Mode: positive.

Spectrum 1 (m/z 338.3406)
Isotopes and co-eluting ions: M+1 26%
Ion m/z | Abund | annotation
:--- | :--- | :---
67.0539 | 15 | C5H7+
69.0695 | 85 | C5H9+
71.0852 | 34 | C5H11+
79.0540 | 14 | C6H7+
81.0695 | 50 | C6H9+
83.0851 | 63 | C6H11+
85.1008 | 13 | C6H13+
89.0593 | 22 | 
93.0694 | 22 | C7H9+
95.0851 | 35 | C7H11+
97.0645 | 25 | C6H9O+
97.1007 | 78 | C7H13+
100.0752 | 25 | C5H10NO+
101.0591 | 18 | 
107.0849 | 21 | C8H11+
109.1008 | 31 | C8H13+
111.0796 | 21 | C7H11O+
111.1166 | 20 | C8H15+
114.0911 | 20 | C6H12NO+
121.1007 | 22 | C9H13+
128.1062 | 14 | C7H14NO+
133.0853 | 13 | 
135.1162 | 32 | C10H15+
282.2794 | 19 | 
303.3028 | 36 | C22H39+ (loss of H2O + NH3)
321.2612 | 13 | 
321.3143 | 65 | C22H41O+ (loss of NH3)
338.3406 | 100 | C22H44NO+ (precursor)
ID: Tentative: FA 22:1 amide (C22H43NO, [M+H]+). (fatty acid amide). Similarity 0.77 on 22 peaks. Retention time: 108 s. CE 35.

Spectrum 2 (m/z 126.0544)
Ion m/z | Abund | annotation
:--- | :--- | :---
53.0383 | 9 | C4H5+ (loss of C2H3NO2)
54.0335 | 3 | C3H4N+ (loss of C3H4O2)
55.0176 | 2 | C3H3O+ (loss of C3H5NO)
55.0539 | 3 | C4H7+ (loss of C2HNO2)
56.0492 | 7 | C3H6N+ (loss of C3H2O2)
57.0332 | 3 | C3H5O+ (loss of C3H3NO)
58.0649 | 1 | 
68.9968 | 1 | C3HO2+ (loss of C3H7N)
70.0648 | 3 | C4H8N+ (loss of C2O2)
71.0124 | 8 | C3H3O2+ (loss of C3H5N)
80.0491 | 5 | C5H6N+ (loss of CH2O2)
81.0331 | 6 | C5H5O+ (loss of CH3NO)
84.0441 | 1 | C4H6NO+ (loss of C2H2O)
98.0597 | 2 | C5H8NO+ (loss of CO)
108.0439 | 4 | C6H6NO+ (loss of H2O)
109.0279 | 3 | C6H5O2+ (loss of NH3)
119.0565 | 1 | 
126.0544 | 100 | C6H8NO2+ (precursor)
ID: Ion formula C6H8NO2+; adduct and structure open. Confidence 1.00. Retention time: 108 s. CE 35.

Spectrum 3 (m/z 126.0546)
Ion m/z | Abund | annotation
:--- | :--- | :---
53.0382 | 9 | C4H5+ (loss of C2H3NO2)
54.0335 | 4 | C3H4N+ (loss of C3H4O2)
55.0175 | 2 | C3H3O+ (loss of C3H5NO)
55.0539 | 3 | C4H7+ (loss of C2HNO2)
56.0491 | 5 | C3H6N+ (loss of C3H2O2)
57.0332 | 2 | C3H5O+ (loss of C3H3NO)
68.9968 | 2 | C3HO2+ (loss of C3H7N)
70.0647 | 3 | C4H8N+ (loss of C2O2)
71.0123 | 8 | C3H3O2+ (loss of C3H5N)
80.0490 | 5 | C5H6N+ (loss of CH2O2)
81.0330 | 6 | C5H5O+ (loss of CH3NO)
98.0594 | 2 | C5H8NO+ (loss of CO)
107.9599 | 1 | 
108.0439 | 5 | C6H6NO+ (loss of H2O)
109.0277 | 3 | C6H5O2+ (loss of NH3)
126.0543 | 100 | C6H8NO2+ (precursor)
ID: C6H8NO2+; most likely C6H7NO2 as [M+H]+. No structure assigned. Confidence 0.99. Retention time: 111 s. CE 35.
Candidates for C6H7NO2 [M+H]+, with the chance of each: 2-methyl-4H-1,4-oxazepin-5-one, CC1=CNC(=O)C=CO1 (6%) | Cc1occc(=O)c1N (in silico) (4%) | Cc1c(N)occc1=O (in silico) (3%) | other (87%)

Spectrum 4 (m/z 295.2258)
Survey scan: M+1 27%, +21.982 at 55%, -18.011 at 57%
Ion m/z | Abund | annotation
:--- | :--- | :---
57.0696 | 17 | C4H9+
67.0539 | 65 | C5H7+
69.0695 | 32 | C5H9+
71.0851 | 30 | C5H11+
79.0538 | 36 | C6H7+
81.0331 | 16 | C5H5O+
81.0695 | 100 | C6H9+
83.0488 | 20 | C5H7O+
83.0851 | 24 | C6H11+
91.0537 | 23 | C7H7+
93.0694 | 71 | C7H9+
95.0486 | 20 | C6H7O+
95.0851 | 44 | C7H11+
97.1007 | 22 | C7H13+
99.0801 | 20 | C6H11O+
105.0694 | 28 | C8H9+
107.0851 | 48 | C8H11+
109.0642 | 22 | C7H9O+
109.1006 | 26 | C8H13+
119.0849 | 17 | C9H11+
121.1005 | 27 | C9H13+
133.1006 | 29 | C10H13+
147.1163 | 15 | C11H15+
151.1111 | 38 | C10H15O+
161.1316 | 16 | C12H17+
241.1936 | 18 | C18H25+ (loss of 3 H2O)
277.2151 | 72 | C18H29O2+ (loss of H2O)
295.2255 | 24 | C18H31O3+ (precursor)
ID: Ion formula C18H31O3+; adduct and structure open. Likely class: Fatty Acyls. Confidence 1.00. Retention time: 111 s. CE 35.

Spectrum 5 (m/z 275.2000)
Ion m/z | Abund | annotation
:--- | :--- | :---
81.0695 | 58 | C6H9+
85.0752 | 40 | 
91.0446 | 40 | 
91.0537 | 58 | C7H7+
105.0696 | 67 | C8H9+
107.0854 | 44 | C8H11+
119.0850 | 42 | C9H11+
133.1004 | 72 | C10H13+
156.0172 | 41 | 
217.0500 | 54 | 
247.2962 | 38 | 
275.2000 | 100 | C18H27O2+ (precursor)
ID: Ion formula C18H27O2+; adduct and structure open. Confidence 0.92. Retention time: 112 s. CE 35.
Candidates for C18H26O2 [M+H]+, with the chance of each: Empenthrin, C#CC(OC(=O)C1C(C=C(C)C)C1(C)C)C(C)=CCC (18%) | other (82%)

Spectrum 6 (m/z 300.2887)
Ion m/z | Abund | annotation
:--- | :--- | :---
57.0696 | 13 | C4H9+
62.0597 | 100 | C2H8NO+
71.0853 | 15 | C5H11+
89.0593 | 41 | 
125.9043 | 13 | 
133.0853 | 27 | 
283.2615 | 18 | C18H35O2+ (loss of NH3)
300.2888 | 13 | C18H38NO2+ (precursor)
ID: Lipid: NAE 16:0 (C18H37NO2, [M+H]+). Retention time: 112 s. CE 35.

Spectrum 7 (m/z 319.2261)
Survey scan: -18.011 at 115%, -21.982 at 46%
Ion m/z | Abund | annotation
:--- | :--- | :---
67.0539 | 17 | C5H7+
68.9681 | 13 | 
69.0696 | 15 | C5H9+
71.0851 | 26 | C5H11+
85.1009 | 16 | C6H13+
89.0592 | 100 | 
91.0535 | 17 | C7H7+
93.0694 | 25 | C7H9+
105.0694 | 15 | C8H9+
117.0692 | 18 | C9H9+
137.1639 | 13 | 
147.0795 | 14 | C10H11O+
151.0957 | 18 | 
159.8286 | 15 | 
301.2152 | 27 | C20H29O2+ (loss of H2O)
ID: Ion formula C20H31O3+; adduct and structure open. Confidence 0.99. Retention time: 112 s. CE 35.

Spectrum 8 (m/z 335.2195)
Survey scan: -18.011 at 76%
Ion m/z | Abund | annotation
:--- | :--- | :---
67.0539 | 9 | C5H7+
69.0695 | 10 | C5H9+
79.0540 | 6 | C6H7+
81.0330 | 10 | C5H5O+
81.0695 | 12 | C6H9+
91.0537 | 8 | C7H7+
93.0694 | 9 | C7H9+
95.0486 | 9 | C6H7O+
105.0697 | 7 | C8H9+
107.0488 | 9 | C7H7O+
117.0689 | 8 | C9H9+
119.0853 | 9 | C9H11+
121.0643 | 10 | C8H9O+
131.0849 | 8 | C10H11+
138.1323 | 5 | 
161.0955 | 7 | C11H13O+
274.8724 | 7 | 
299.1989 | 17 | C20H27O2+ (loss of 2 H2O)
317.2091 | 10 | C20H29O3+ (loss of H2O)
335.2184 | 100 | C20H31O4+ (precursor)
ID: Best ion formula, uncertain: C20H31O4+. This ion alone may not settle the call. Confidence 0.79. Retention time: 112 s. CE 35.

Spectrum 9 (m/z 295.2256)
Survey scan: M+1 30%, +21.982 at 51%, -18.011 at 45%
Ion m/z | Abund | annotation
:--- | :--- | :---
57.0696 | 25 | C4H9+
67.0539 | 70 | C5H7+
69.0695 | 41 | C5H9+
71.0852 | 28 | C5H11+
81.0695 | 100 | C6H9+
83.0852 | 26 | C6H11+
91.0538 | 46 | C7H7+
93.0694 | 47 | C7H9+
95.0486 | 26 | C6H7O+
95.0851 | 87 | C7H11+
105.0694 | 27 | C8H9+
107.0852 | 53 | C8H11+
119.0848 | 26 | C9H11+
121.1007 | 42 | C9H13+
125.0959 | 30 | C8H13O+
133.1008 | 37 | C10H13+
139.0811 | 20 | 
149.1320 | 27 | C11H17+
151.1112 | 23 | C10H15O+
153.8373 | 21 | 
161.1314 | 41 | C12H17+
185.0786 | 31 | 
239.0811 | 26 | 
277.2154 | 98 | C18H29O2+ (loss of H2O)
ID: Ion formula C18H31O3+; adduct and structure open. Confidence 1.00. Retention time: 114 s. CE 35.

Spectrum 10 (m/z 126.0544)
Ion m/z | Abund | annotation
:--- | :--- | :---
53.0383 | 7 | C4H5+ (loss of C2H3NO2)
54.0335 | 3 | C3H4N+ (loss of C3H4O2)
55.0176 | 1 | C3H3O+ (loss of C3H5NO)
55.0540 | 2 | C4H7+ (loss of C2HNO2)
56.0492 | 7 | C3H6N+ (loss of C3H2O2)
56.9645 | 1 | 
57.0332 | 2 | C3H5O+ (loss of C3H3NO)
58.0649 | 1 | 
68.9968 | 2 | C3HO2+ (loss of C3H7N)
70.0647 | 1 | C4H8N+ (loss of C2O2)
70.9836 | 1 | 
71.0124 | 5 | C3H3O2+ (loss of C3H5N)
80.0490 | 3 | C5H6N+ (loss of CH2O2)
81.0331 | 5 | C5H5O+ (loss of CH3NO)
98.0596 | 2 | C5H8NO+ (loss of CO)
108.0439 | 4 | C6H6NO+ (loss of H2O)
109.0279 | 3 | C6H5O2+ (loss of NH3)
126.0544 | 100 | C6H8NO2+ (precursor)
ID: C6H8NO2+; most likely C6H7NO2 as [M+H]+. No structure assigned. Confidence 0.99. Retention time: 114 s. CE 35.
Candidates for C6H7NO2 [M+H]+, with the chance of each: 2-methyl-4H-1,4-oxazepin-5-one, CC1=CNC(=O)C=CO1 (6%) | Cc1occc(=O)c1N (in silico) (4%) | Cc1c(N)occc1=O (in silico) (3%) | other (87%)

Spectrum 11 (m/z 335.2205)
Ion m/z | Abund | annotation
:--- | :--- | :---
67.0539 | 31 | C5H7+
68.8908 | 31 | 
69.0500 | 30 | 
69.0696 | 41 | C5H9+
79.0538 | 43 | C6H7+
81.0331 | 39 | C5H5O+
81.0696 | 45 | C6H9+
91.0537 | 67 | C7H7+
93.0695 | 30 | C7H9+
93.9522 | 29 | 
95.0850 | 66 | C7H11+
105.0692 | 34 | C8H9+
107.0488 | 76 | C7H7O+
120.0403 | 31 | 
121.0642 | 42 | C8H9O+
129.0691 | 44 | C10H9+
131.0845 | 40 | C10H11+
135.0801 | 33 | C9H11O+
151.1111 | 64 | C10H15O+
169.1006 | 30 | C13H13+
177.0339 | 30 | 
195.1121 | 35 | 
201.0909 | 29 | 
208.9810 | 33 | 
299.1996 | 89 | C20H27O2+ (loss of 2 H2O)
317.2094 | 60 | C20H29O3+ (loss of H2O)
335.2197 | 100 | C20H31O4+ (precursor)
ID: Ion formula C20H31O4+; adduct and structure open. Confidence 1.00. Retention time: 115 s. CE 35.

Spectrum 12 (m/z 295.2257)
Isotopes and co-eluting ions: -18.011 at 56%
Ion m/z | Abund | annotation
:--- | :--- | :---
67.0538 | 78 | C5H7+
69.0696 | 56 | C5H9+
71.0852 | 46 | C5H11+
75.9734 | 35 | 
81.0694 | 100 | C6H9+
93.0694 | 55 | C7H9+
95.0852 | 61 | C7H11+
96.1175 | 38 | 
105.0693 | 65 | C8H9+
107.0850 | 49 | C8H11+
133.0998 | 42 | C10H13+
135.1164 | 50 | C10H15+
151.1110 | 57 | C10H15O+
157.1130 | 38 | 
273.6950 | 39 | 
277.2149 | 80 | C18H29O2+ (loss of H2O)
ID: Ion formula C18H31O3+; adduct and structure open. Confidence 1.00. Retention time: 117 s. CE 35.

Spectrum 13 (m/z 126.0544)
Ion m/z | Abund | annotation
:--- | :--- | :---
53.0383 | 10 | C4H5+ (loss of C2H3NO2)
54.0335 | 3 | C3H4N+ (loss of C3H4O2)
55.0176 | 1 | C3H3O+ (loss of C3H5NO)
55.0539 | 3 | C4H7+ (loss of C2HNO2)
56.0492 | 6 | C3H6N+ (loss of C3H2O2)
57.0332 | 2 | C3H5O+ (loss of C3H3NO)
68.9967 | 1 | C3HO2+ (loss of C3H7N)
69.0570 | 1 | 
70.0647 | 3 | C4H8N+ (loss of C2O2)
71.0124 | 7 | C3H3O2+ (loss of C3H5N)
80.0490 | 5 | C5H6N+ (loss of CH2O2)
80.0515 | 1 | 
81.0331 | 7 | C5H5O+ (loss of CH3NO)
98.0596 | 2 | C5H8NO+ (loss of CO)
108.0439 | 3 | C6H6NO+ (loss of H2O)
109.0279 | 3 | C6H5O2+ (loss of NH3)
126.0544 | 100 | C6H8NO2+ (precursor)
ID: C6H8NO2+; most likely C6H7NO2 as [M+H]+. No structure assigned. Confidence 0.99. Retention time: 118 s. CE 35.
Candidates for C6H7NO2 [M+H]+, with the chance of each: 2-methyl-4H-1,4-oxazepin-5-one, CC1=CNC(=O)C=CO1 (6%) | Cc1occc(=O)c1N (in silico) (4%) | Cc1c(N)occc1=O (in silico) (3%) | other (87%)

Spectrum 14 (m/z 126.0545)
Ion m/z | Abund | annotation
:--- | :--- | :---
53.0383 | 10 | C4H5+ (loss of C2H3NO2)
54.0335 | 5 | C3H4N+ (loss of C3H4O2)
55.0540 | 3 | C4H7+ (loss of C2HNO2)
56.0491 | 7 | C3H6N+ (loss of C3H2O2)
57.0332 | 2 | C3H5O+ (loss of C3H3NO)
68.9968 | 2 | C3HO2+ (loss of C3H7N)
70.0647 | 4 | C4H8N+ (loss of C2O2)
71.0124 | 9 | C3H3O2+ (loss of C3H5N)
80.0491 | 5 | C5H6N+ (loss of CH2O2)
81.0331 | 8 | C5H5O+ (loss of CH3NO)
98.0595 | 3 | C5H8NO+ (loss of CO)
105.0163 | 1 | 
108.0439 | 3 | C6H6NO+ (loss of H2O)
109.0279 | 3 | C6H5O2+ (loss of NH3)
126.0544 | 100 | C6H8NO2+ (precursor)
ID: Ion formula C6H8NO2+; adduct and structure open. Confidence 1.00. Retention time: 121 s. CE 35.

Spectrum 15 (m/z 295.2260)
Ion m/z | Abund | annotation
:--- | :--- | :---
59.0488 | 100 | C3H7O+
81.0694 | 56 | C6H9+
93.0694 | 32 | C7H9+
106.0584 | 28 | 
107.0851 | 41 | C8H11+
115.1388 | 27 | 
119.0856 | 29 | C9H11+
121.1007 | 53 | C9H13+
124.9666 | 33 | 
147.1158 | 37 | C11H15+
161.1316 | 35 | C12H17+
191.1783 | 30 | C14H23+
208.0689 | 31 | 
259.1459 | 31 | 
277.2135 | 58 | 
ID: Ion formula C18H31O3+; adduct and structure open. Confidence 0.99. Retention time: 122 s. CE 35.
Candidates for C18H30O3 [M+H]+, with the chance of each: CC1(C)OC2CC3C(C)(C)CCCC3(C)C(C=O)C2(C)O1 (9%) | COC(=O)C1(C)CCCC2(C)C3CCC(C)(O)C3CCC12 (5%) | COC(=O)C1(C)CCCC2(C)C3CCCOC3(C)CCC12 (5%) | other (81%)

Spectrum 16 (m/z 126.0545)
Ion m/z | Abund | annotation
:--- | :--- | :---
53.0383 | 10 | C4H5+ (loss of C2H3NO2)
54.0335 | 4 | C3H4N+ (loss of C3H4O2)
54.0348 | 1 | 
54.0630 | 1 | 
55.0175 | 3 | C3H3O+ (loss of C3H5NO)
55.0539 | 4 | C4H7+ (loss of C2HNO2)
56.0491 | 5 | C3H6N+ (loss of C3H2O2)
56.9645 | 1 | 
57.0332 | 2 | C3H5O+ (loss of C3H3NO)
58.0650 | 1 | 
68.9967 | 2 | C3HO2+ (loss of C3H7N)
70.0647 | 4 | C4H8N+ (loss of C2O2)
71.0124 | 8 | C3H3O2+ (loss of C3H5N)
80.0490 | 3 | C5H6N+ (loss of CH2O2)
81.0330 | 6 | C5H5O+ (loss of CH3NO)
98.0594 | 2 | C5H8NO+ (loss of CO)
104.1440 | 1 | 
108.0439 | 4 | C6H6NO+ (loss of H2O)
109.0282 | 2 | C6H5O2+ (loss of NH3)
126.0544 | 100 | C6H8NO2+ (precursor)
ID: Ion formula C6H8NO2+; adduct and structure open. Confidence 1.00. Retention time: 124 s. CE 35.

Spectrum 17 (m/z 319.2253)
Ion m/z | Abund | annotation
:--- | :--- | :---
81.0696 | 47 | C6H9+
91.0536 | 54 | C7H7+
93.0697 | 63 | C7H9+
95.0851 | 40 | C7H11+
105.0695 | 100 | C8H9+
108.0672 | 42 | 
119.0851 | 53 | C9H11+
131.0850 | 58 | C10H11+
164.9901 | 45 | 
214.9717 | 59 | 
230.8899 | 49 | 
301.2154 | 94 | C20H29O2+ (loss of H2O)
309.8401 | 47 | 
ID: Ion formula C20H31O3+; adduct and structure open. Confidence 1.00. Retention time: 126 s. CE 35.

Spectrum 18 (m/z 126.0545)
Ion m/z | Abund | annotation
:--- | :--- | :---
51.9694 | 1 | 
53.0383 | 8 | C4H5+ (loss of C2H3NO2)
54.0335 | 3 | C3H4N+ (loss of C3H4O2)
55.0176 | 2 | C3H3O+ (loss of C3H5NO)
55.0541 | 2 | C4H7+ (loss of C2HNO2)
56.0491 | 6 | C3H6N+ (loss of C3H2O2)
57.0332 | 2 | C3H5O+ (loss of C3H3NO)
58.0648 | 1 | 
68.9968 | 1 | C3HO2+ (loss of C3H7N)
70.0648 | 4 | C4H8N+ (loss of C2O2)
71.0124 | 7 | C3H3O2+ (loss of C3H5N)
80.0490 | 4 | C5H6N+ (loss of CH2O2)
81.0330 | 5 | C5H5O+ (loss of CH3NO)
93.0035 | 1 | 
98.0596 | 1 | C5H8NO+ (loss of CO)
103.1174 | 1 | 
108.0439 | 3 | C6H6NO+ (loss of H2O)
109.0279 | 2 | C6H5O2+ (loss of NH3)
126.0544 | 100 | C6H8NO2+ (precursor)
ID: Ion formula C6H8NO2+; adduct and structure open. Confidence 1.00. Retention time: 128 s. CE 35.

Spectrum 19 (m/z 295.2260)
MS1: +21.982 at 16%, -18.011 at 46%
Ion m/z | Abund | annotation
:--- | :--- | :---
67.0538 | 88 | C5H7+
69.0694 | 25 | C5H9+
71.0851 | 55 | C5H11+
79.0537 | 56 | C6H7+
81.0695 | 49 | C6H9+
83.0850 | 36 | C6H11+
91.0537 | 18 | C7H7+
93.0694 | 60 | C7H9+
95.0850 | 67 | C7H11+
95.9219 | 18 | 
97.1007 | 28 | C7H13+
105.0695 | 36 | C8H9+
107.0850 | 39 | C8H11+
109.1004 | 56 | C8H13+
121.1006 | 46 | C9H13+
123.0800 | 21 | C8H11O+
125.0953 | 38 | C8H13O+
133.1005 | 28 | C10H13+
135.1163 | 29 | C10H15+
137.0956 | 24 | C9H13O+
147.1161 | 38 | C11H15+
149.1314 | 24 | C11H17+
151.1112 | 45 | C10H15O+
165.1271 | 20 | C11H17O+
179.1420 | 24 | C12H19O+
217.1940 | 48 | C16H25+ (loss of C2H6O3)
277.2151 | 100 | C18H29O2+ (loss of H2O)
295.2257 | 38 | C18H31O3+ (precursor)
ID: Ion formula C18H31O3+; adduct and structure open. Confidence 1.00. Retention time: 130 s. CE 35.

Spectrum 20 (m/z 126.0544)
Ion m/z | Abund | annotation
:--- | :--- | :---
53.0383 | 10 | C4H5+ (loss of C2H3NO2)
54.0336 | 3 | C3H4N+ (loss of C3H4O2)
55.0540 | 3 | C4H7+ (loss of C2HNO2)
56.0492 | 6 | C3H6N+ (loss of C3H2O2)
57.0333 | 1 | C3H5O+ (loss of C3H3NO)
58.0649 | 1 | 
67.0955 | 1 | 
68.9968 | 2 | C3HO2+ (loss of C3H7N)
70.0647 | 3 | C4H8N+ (loss of C2O2)
71.0124 | 7 | C3H3O2+ (loss of C3H5N)
74.8798 | 1 | 
80.0491 | 5 | C5H6N+ (loss of CH2O2)
81.0331 | 7 | C5H5O+ (loss of CH3NO)
98.0596 | 2 | C5H8NO+ (loss of CO)
108.0440 | 4 | C6H6NO+ (loss of H2O)
109.0280 | 3 | C6H5O2+ (loss of NH3)
117.9885 | 1 | 
126.0544 | 100 | C6H8NO2+ (precursor)
ID: C6H8NO2+; most likely C6H7NO2 as [M+H]+. No structure assigned. Confidence 0.99. Retention time: 131 s. CE 35.
Candidates for C6H7NO2 [M+H]+, with the chance of each: 2-methyl-4H-1,4-oxazepin-5-one, CC1=CNC(=O)C=CO1 (6%) | Cc1occc(=O)c1N (in silico) (4%) | Cc1c(N)occc1=O (in silico) (3%) | other (87%)

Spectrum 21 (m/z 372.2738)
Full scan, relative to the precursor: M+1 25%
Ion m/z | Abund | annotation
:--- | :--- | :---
67.0538 | 31 | C5H7+
73.0281 | 23 | C3H5O2+
79.0539 | 39 | C6H7+
81.0695 | 38 | C6H9+
83.0850 | 26 | C6H11+
86.0960 | 81 | 
89.0591 | 31 | 
91.0538 | 100 | C7H7+
93.0695 | 34 | C7H9+
97.0640 | 22 | C6H9O+
105.0693 | 59 | C8H9+
107.0849 | 25 | C8H11+
111.0796 | 38 | C7H11O+
117.0693 | 58 | C9H9+
119.0852 | 46 | C9H11+
123.0798 | 27 | C8H11O+
131.0848 | 47 | C10H11+
133.0854 | 28 | 
133.1005 | 57 | C10H13+
139.0747 | 58 | C8H11O2+
143.0848 | 27 | C11H11+
147.0794 | 30 | C10H11O+
161.0955 | 34 | C11H13O+
173.1312 | 34 | C13H17+
179.1057 | 25 | C11H15O2+
199.1104 | 22 | C14H15O+
301.2151 | 96 | C20H29O2+ (loss of H9NO3)
319.2265 | 32 | 
ID: Ion formula C20H38NO5+; adduct and structure open. Confidence 1.00. Retention time: 132 s. CE 35.

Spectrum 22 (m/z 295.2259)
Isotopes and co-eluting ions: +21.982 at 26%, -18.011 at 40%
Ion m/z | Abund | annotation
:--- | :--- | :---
67.0539 | 50 | C5H7+
69.0694 | 20 | C5H9+
71.0852 | 21 | C5H11+
79.0538 | 33 | C6H7+
81.0694 | 52 | C6H9+
83.0488 | 14 | C5H7O+
91.0537 | 40 | C7H7+
93.0694 | 35 | C7H9+
95.0850 | 36 | C7H11+
97.0642 | 20 | C6H9O+
97.1007 | 25 | C7H13+
99.0800 | 20 | C6H11O+
105.0694 | 28 | C8H9+
107.0851 | 20 | C8H11+
109.1007 | 17 | C8H13+
111.0801 | 13 | C7H11O+
121.1004 | 20 | C9H13+
123.0797 | 14 | C8H11O+
133.1004 | 19 | C10H13+
137.0956 | 13 | C9H13O+
143.9680 | 14 | 
147.1161 | 18 | C11H15+
151.1110 | 36 | C10H15O+
163.1472 | 14 | C12H19+
238.1407 | 14 | 
259.2042 | 13 | C18H27O+ (loss of 2 H2O)
277.2151 | 100 | C18H29O2+ (loss of H2O)
295.2260 | 18 | C18H31O3+ (precursor)
ID: Ion formula C18H31O3+; adduct and structure open. Likely class: Fatty Acyls. Confidence 1.00. Retention time: 133 s. CE 35.

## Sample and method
Organism: Homo sapiens
Mass spectrometer: Obitrap ID-X Tribrid
Method: HILIC, positive ESI, metabolomics
Clinical group: deceased body donor
Decomposition stage: Fresh
Material: tibial bone
Time: 2-10 days (fresh, pre-placement)
Data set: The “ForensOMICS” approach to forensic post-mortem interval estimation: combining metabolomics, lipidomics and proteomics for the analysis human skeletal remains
